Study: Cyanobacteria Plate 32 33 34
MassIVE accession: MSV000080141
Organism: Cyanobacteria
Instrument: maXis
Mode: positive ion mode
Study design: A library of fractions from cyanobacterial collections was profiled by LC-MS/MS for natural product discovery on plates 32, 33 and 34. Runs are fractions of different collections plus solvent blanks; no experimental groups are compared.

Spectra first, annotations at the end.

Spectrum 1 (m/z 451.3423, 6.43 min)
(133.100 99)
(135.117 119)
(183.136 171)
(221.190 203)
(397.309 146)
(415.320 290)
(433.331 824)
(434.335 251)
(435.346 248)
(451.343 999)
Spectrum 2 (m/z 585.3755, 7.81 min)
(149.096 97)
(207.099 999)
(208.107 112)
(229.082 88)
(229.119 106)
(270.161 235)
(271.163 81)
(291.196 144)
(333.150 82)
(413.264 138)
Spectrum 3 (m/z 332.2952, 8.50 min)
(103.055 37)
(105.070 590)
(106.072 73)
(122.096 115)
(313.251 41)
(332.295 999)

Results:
1 (451.3423): Ion formula C27H47O5+; adduct and structure open.
Annotated peaks: m/z 133.100 C10H13+; m/z 135.117 C10H15+; m/z 221.190 C15H25O+; m/z 397.309 C27H41O2+ (3 H2O lost); m/z 415.320 C27H43O3+ (2 H2O lost); m/z 433.331 C27H45O4+ (H2O lost); m/z 451.343 C27H47O5+ precursor
2 (585.3755): Unknown.
3 (332.2952): Likely formula C22H37NO ([M+H]+, ion C22H38NO+). Likely class: Fatty Acyls.
Annotated peaks: m/z 103.055 C8H7+; m/z 105.070 C8H9+; m/z 122.096 C8H12N+; m/z 332.295 C22H38NO+ precursor
Chance of each structure for C22H37NO [M+H]+: phenylethylamide 331, CCCCCCCCCCCCCC(=O)NCCc1ccccc1 (0.30); not listed (0.70)
